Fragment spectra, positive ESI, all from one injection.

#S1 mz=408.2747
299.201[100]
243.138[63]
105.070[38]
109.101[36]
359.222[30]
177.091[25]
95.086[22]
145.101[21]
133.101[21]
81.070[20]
Ion C23H38NO5+, likely [M+NH4]+ of C23H34O5; structure open. It comes off at 10.5 min.
Assigned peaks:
81.070 = C6H9+
95.086 = C7H11+
105.070 = C8H9+
109.101 = C8H13+
133.101 = C10H13+
145.101 = C11H13+
177.091 = C11H13O2+
299.201 = C20H27O2+
359.222 = C22H31O4+

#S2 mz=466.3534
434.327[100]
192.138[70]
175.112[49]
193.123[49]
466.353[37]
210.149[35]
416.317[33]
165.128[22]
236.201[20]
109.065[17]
Composition C27H48NO5+; not identified further. It comes off at 10.5 min.
Assigned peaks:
109.065 = C7H9O+
165.128 = C11H17O+
175.112 = C12H15O+
192.138 = C12H18NO+
193.123 = C12H17O2+
210.149 = C12H20NO2+
236.201 = C15H26NO+
416.317 = C26H42NO3+
434.327 = C26H44NO4+
466.353 = C27H48NO5+ precursor

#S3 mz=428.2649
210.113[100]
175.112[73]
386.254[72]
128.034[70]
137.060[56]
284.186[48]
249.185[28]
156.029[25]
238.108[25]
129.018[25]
Tentative composition C22H38NO7+. It comes off at 10.6 min.
Assigned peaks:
128.034 = C5H6NO3+
129.018 = C5H5O4+
137.060 = C8H9O2+
156.029 = C6H6NO4+
175.112 = C12H15O+
210.113 = C11H16NO3+
238.108 = C12H16NO4+
249.185 = C16H25O2+
284.186 = C15H26NO4+
386.254 = C20H36NO6+

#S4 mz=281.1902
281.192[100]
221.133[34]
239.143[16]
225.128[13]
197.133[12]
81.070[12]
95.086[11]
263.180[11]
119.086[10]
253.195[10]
Composition C20H25O+; not identified further. It comes off at 10.6 min.
Assigned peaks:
81.070 = C6H9+
95.086 = C7H11+
119.086 = C9H11+
197.133 = C15H17+
221.133 = C17H17+
225.128 = C16H17O+
239.143 = C17H19O+
253.195 = C19H25+
263.180 = C20H23+
281.192 = C20H25O+ precursor

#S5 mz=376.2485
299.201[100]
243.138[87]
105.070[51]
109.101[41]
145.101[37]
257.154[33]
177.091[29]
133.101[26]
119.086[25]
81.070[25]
Ion C22H34NO4+, likely [M+NH4]+ of C22H30O4; structure open. It comes off at 10.6 min.
Assigned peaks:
81.070 = C6H9+
105.070 = C8H9+
109.101 = C8H13+
119.086 = C9H11+
133.101 = C10H13+
145.101 = C11H13+
177.091 = C11H13O2+
243.138 = C16H19O2+
257.154 = C17H21O2+
299.201 = C20H27O2+

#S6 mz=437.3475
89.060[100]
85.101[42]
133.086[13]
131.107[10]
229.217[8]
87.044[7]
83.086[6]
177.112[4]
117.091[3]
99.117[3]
Composition C23H49O7+; not identified further. It comes off at 10.6 min.
Assigned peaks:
83.086 = C6H11+
85.101 = C6H13+
87.044 = C4H7O2+
89.060 = C4H9O2+
131.107 = C7H15O2+
133.086 = C6H13O3+
177.112 = C8H17O4+
229.217 = C14H29O2+

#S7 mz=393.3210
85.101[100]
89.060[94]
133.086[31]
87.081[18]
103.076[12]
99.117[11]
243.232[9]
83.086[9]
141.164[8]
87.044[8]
Ion C21H45O6+, likely [M+H]+ of C21H44O6; structure open. It comes off at 10.7 min.
Assigned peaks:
83.086 = C6H11+
85.101 = C6H13+
87.044 = C4H7O2+
87.081 = C5H11O+
99.117 = C7H15+
103.076 = C5H11O2+
141.164 = C10H21+
243.232 = C15H31O2+

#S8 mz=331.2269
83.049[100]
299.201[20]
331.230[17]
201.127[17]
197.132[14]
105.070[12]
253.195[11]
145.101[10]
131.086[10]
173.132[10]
Composition C21H31O3+; not identified further. It comes off at 10.8 min.
Assigned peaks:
83.049 = C5H7O+
105.070 = C8H9+
131.086 = C10H11+
145.101 = C11H13+
173.132 = C13H17+
197.132 = C15H17+
201.127 = C14H17O+
253.195 = C19H25+
299.201 = C20H27O2+
331.230 = C21H31O3+ precursor

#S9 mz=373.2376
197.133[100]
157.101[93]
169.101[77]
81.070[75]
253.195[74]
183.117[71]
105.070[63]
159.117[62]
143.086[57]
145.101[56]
Composition C23H33O4+; not identified further. It comes off at 10.8 min.
Assigned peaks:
81.070 = C6H9+
105.070 = C8H9+
143.086 = C11H11+
145.101 = C11H13+
157.101 = C12H13+
159.117 = C12H15+
169.101 = C13H13+
183.117 = C14H15+
197.133 = C15H17+
253.195 = C19H25+

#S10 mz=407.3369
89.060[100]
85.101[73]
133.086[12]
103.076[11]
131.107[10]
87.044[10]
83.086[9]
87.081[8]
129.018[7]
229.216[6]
Ion C22H47O6+, likely [M+H]+ of C22H46O6; structure open. It comes off at 10.9 min.
Assigned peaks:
83.086 = C6H11+
85.101 = C6H13+
87.044 = C4H7O2+
87.081 = C5H11O+
103.076 = C5H11O2+
131.107 = C7H15O2+
229.216 = C14H29O2+

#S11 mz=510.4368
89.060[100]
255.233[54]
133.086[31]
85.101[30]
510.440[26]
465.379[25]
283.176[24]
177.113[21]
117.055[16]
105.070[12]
Ion C27H60NO7+, likely [M+NH4]+ of C27H56O7; structure open. It comes off at 11.1 min.
Assigned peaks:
85.101 = C6H13+
105.070 = C8H9+
117.055 = C5H9O3+
255.233 = C16H31O2+
283.176 = C12H27O7+
465.379 = C25H53O7+
510.440 = C27H60NO7+ precursor
Possible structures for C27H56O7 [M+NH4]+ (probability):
CCCCCCCCCCCCCCCOCCOCCOCCOCCOCCOCCO, p=0.46
other, p=0.54

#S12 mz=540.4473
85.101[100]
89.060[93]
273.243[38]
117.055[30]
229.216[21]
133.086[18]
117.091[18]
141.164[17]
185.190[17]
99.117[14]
Ion C28H62NO8+, likely [M+NH4]+ of C28H58O8; structure open. It comes off at 11.2 min.
Assigned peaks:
85.101 = C6H13+
99.117 = C7H15+
117.055 = C5H9O3+
117.091 = C6H13O2+
141.164 = C10H21+
185.190 = C12H25O+
229.216 = C14H29O2+
273.243 = C16H33O3+

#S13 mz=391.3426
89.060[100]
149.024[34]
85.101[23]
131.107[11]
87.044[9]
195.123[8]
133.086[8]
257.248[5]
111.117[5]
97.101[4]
Ion C22H47O5+, likely [M+H]+ of C22H46O5; structure open. It comes off at 11.3 min.
Assigned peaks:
85.101 = C6H13+
87.044 = C4H7O2+
97.101 = C7H13+
111.117 = C8H15+
131.107 = C7H15O2+
195.123 = C8H19O5+
257.248 = C16H33O2+
Possible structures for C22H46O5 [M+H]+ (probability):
CCCCCCCCCCCCOCCOCCOCC(C)OCC(C)O (in silico), p=0.13
CCCCCCCCCCCCOCC(C)OCC(C)OCCOCCO, p=0.11
other, p=0.76

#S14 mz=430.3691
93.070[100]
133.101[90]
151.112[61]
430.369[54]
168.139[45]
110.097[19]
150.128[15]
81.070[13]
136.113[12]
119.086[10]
Composition C28H48NO2+; not identified further. It comes off at 11.5 min.
Assigned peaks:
81.070 = C6H9+
93.070 = C7H9+
110.097 = C7H12N+
119.086 = C9H11+
133.101 = C10H13+
136.113 = C9H14N+
150.128 = C10H16N+
151.112 = C10H15O+
168.139 = C10H18NO+
430.369 = C28H48NO2+ precursor

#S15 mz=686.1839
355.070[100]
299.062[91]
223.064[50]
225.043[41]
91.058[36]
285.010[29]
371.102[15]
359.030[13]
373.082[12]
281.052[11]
No annotation. It comes off at 11.5 min.

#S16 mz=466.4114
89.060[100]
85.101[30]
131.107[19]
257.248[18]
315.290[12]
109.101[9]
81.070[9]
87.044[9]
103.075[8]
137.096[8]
Ion C25H56NO6+, likely [M+NH4]+ of C25H52O6; structure open. It comes off at 11.6 min.
Assigned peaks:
81.070 = C6H9+
85.101 = C6H13+
87.044 = C4H7O2+
103.075 = C5H11O2+
109.101 = C8H13+
131.107 = C7H15O2+
137.096 = C9H13O+
Possible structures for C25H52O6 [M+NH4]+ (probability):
CCCCCCCCCCCCOCCOCCOCC(C)OCC(C)OCC(C)O (in silico), p=0.11
CCCCCCCCCCCCOCC(C)OCC(C)OCC(C)OCCOCCO, p=0.06
other, p=0.83

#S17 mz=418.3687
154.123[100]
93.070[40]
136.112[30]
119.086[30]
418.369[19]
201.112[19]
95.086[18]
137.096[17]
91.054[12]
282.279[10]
Tentative composition C27H48NO2+. It comes off at 11.8 min.
Assigned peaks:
91.054 = C7H7+
93.070 = C7H9+
95.086 = C7H11+
119.086 = C9H11+
136.112 = C9H14N+
137.096 = C9H13O+
154.123 = C9H16NO+
282.279 = C18H36NO+
418.369 = C27H48NO2+ precursor

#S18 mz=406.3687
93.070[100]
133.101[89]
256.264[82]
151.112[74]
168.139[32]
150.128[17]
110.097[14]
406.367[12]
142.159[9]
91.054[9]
Composition C26H48NO2+; not identified further. It comes off at 11.8 min.
Assigned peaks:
91.054 = C7H7+
93.070 = C7H9+
110.097 = C7H12N+
133.101 = C10H13+
142.159 = C9H20N+
150.128 = C10H16N+
151.112 = C10H15O+
168.139 = C10H18NO+
256.264 = C16H34NO+
406.367 = C26H48NO2+ precursor

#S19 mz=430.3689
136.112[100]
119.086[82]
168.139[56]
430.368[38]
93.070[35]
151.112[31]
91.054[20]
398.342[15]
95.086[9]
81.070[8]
Composition C28H48NO2+; not identified further. It comes off at 11.8 min.
Assigned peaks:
81.070 = C6H9+
91.054 = C7H7+
93.070 = C7H9+
95.086 = C7H11+
119.086 = C9H11+
136.112 = C9H14N+
151.112 = C10H15O+
168.139 = C10H18NO+
398.342 = C27H44NO+
430.368 = C28H48NO2+ precursor

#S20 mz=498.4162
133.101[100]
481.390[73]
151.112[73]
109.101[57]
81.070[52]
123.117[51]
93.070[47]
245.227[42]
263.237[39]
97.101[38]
Ion C29H56NO5+, likely [M+NH4]+ of C29H52O5; structure open. It comes off at 12.1 min.
Assigned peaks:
81.070 = C6H9+
93.070 = C7H9+
97.101 = C7H13+
109.101 = C8H13+
123.117 = C9H15+
133.101 = C10H13+
151.112 = C10H15O+
245.227 = C18H29+
263.237 = C18H31O+
481.390 = C29H53O5+

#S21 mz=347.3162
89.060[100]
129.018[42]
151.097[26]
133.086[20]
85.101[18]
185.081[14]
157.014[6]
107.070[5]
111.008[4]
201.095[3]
Composition C20H43O4+; not identified further. Class: Organooxygen compounds. It comes off at 12.1 min.
Assigned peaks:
85.101 = C6H13+
107.070 = C4H11O3+
151.097 = C6H15O4+

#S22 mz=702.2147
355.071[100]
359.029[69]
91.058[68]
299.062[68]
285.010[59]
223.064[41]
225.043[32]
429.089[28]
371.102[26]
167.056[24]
Not annotated. It comes off at 12.1 min.

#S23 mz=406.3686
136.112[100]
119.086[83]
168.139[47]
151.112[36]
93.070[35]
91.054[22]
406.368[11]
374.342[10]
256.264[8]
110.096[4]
Composition C26H48NO2+; not identified further. It comes off at 12.2 min.
Assigned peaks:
91.054 = C7H7+
93.070 = C7H9+
110.096 = C7H12N+
119.086 = C9H11+
136.112 = C9H14N+
151.112 = C10H15O+
168.139 = C10H18NO+
256.264 = C16H34NO+
374.342 = C25H44NO+
406.368 = C26H48NO2+ precursor

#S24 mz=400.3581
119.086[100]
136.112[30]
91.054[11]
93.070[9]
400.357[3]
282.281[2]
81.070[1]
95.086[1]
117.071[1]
Composition C27H46NO+; not identified further. It comes off at 12.3 min.
Assigned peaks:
91.054 = C7H7+
93.070 = C7H9+
119.086 = C9H11+
136.112 = C9H14N+
400.357 = C27H46NO+ precursor

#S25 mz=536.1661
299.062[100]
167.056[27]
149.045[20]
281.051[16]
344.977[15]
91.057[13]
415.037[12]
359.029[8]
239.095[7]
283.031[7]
Not annotated. It comes off at 12.3 min.

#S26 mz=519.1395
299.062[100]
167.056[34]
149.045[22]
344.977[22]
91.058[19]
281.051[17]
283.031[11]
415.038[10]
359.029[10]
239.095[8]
Not annotated. It comes off at 12.4 min.

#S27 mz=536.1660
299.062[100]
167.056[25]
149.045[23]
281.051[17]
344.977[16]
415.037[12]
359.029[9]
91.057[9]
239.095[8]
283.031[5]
Not annotated. It comes off at 12.4 min.

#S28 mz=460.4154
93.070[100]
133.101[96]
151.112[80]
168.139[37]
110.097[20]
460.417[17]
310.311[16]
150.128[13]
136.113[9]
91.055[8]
Composition C30H54NO2+; not identified further. It comes off at 12.4 min.
Assigned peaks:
91.055 = C7H7+
93.070 = C7H9+
110.097 = C7H12N+
133.101 = C10H13+
136.113 = C9H14N+
150.128 = C10H16N+
151.112 = C10H15O+
168.139 = C10H18NO+
310.311 = C20H40NO+
460.417 = C30H54NO2+ precursor

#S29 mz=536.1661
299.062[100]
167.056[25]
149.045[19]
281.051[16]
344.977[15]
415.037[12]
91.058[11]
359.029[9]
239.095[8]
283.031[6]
No annotation. It comes off at 12.5 min.

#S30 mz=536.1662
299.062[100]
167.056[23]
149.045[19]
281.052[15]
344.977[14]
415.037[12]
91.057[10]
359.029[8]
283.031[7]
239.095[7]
Not annotated. It comes off at 12.6 min.

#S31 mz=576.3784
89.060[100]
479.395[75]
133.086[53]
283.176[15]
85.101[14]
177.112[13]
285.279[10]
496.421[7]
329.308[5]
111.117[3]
Ion C26H58NO10S+, likely [M+NH4]+ of C26H54O10S; structure open. Class: Organic sulfuric acids and derivatives. It comes off at 12.6 min.
Assigned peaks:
85.101 = C6H13+
89.060 = C4H9O2+
133.086 = C6H13O3+
177.112 = C8H17O4+
283.176 = C12H27O7+
285.279 = C18H37O2+
479.395 = C26H55O7+
Possible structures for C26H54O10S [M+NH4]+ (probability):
CCCCCCCCCCCCCCOCCOCCOCCOCCOCCOCCOS(=O)(=O)O, p=0.30
other, p=0.70

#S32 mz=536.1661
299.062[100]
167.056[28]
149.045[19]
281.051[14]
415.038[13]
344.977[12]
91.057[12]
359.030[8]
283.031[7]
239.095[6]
Unknown. It comes off at 12.7 min.

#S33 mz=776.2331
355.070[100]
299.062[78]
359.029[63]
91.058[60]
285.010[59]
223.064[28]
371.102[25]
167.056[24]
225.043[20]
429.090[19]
Unknown. It comes off at 12.9 min.

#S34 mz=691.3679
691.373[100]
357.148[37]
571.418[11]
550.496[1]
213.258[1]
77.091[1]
Unassigned. It comes off at 13.1 min.

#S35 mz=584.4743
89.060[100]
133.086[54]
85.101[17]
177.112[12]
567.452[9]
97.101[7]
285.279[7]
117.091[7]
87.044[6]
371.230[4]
Level 3: related to the [M+NH4]+ ion of Polidocanol, CCCCCCCCCCCCOCCOCCOCCOCCOCCOCCOCCOCCOCCO, with -O (-15.9949 Da). Likely C30H62O9, observed as [M+NH4]+. The scaffold is a hypothesis. It comes off at 13.1 min.
Assigned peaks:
85.101 = C6H13+
87.044 = C4H7O2+
89.060 = C4H9O2+
97.101 = C7H13+
117.091 = C6H13O2+
133.086 = C6H13O3+
177.112 = C8H17O4+
285.279 = C18H37O2+

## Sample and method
Source given for the study: environmental samples
Mass spectrometer: Q Exactive
Study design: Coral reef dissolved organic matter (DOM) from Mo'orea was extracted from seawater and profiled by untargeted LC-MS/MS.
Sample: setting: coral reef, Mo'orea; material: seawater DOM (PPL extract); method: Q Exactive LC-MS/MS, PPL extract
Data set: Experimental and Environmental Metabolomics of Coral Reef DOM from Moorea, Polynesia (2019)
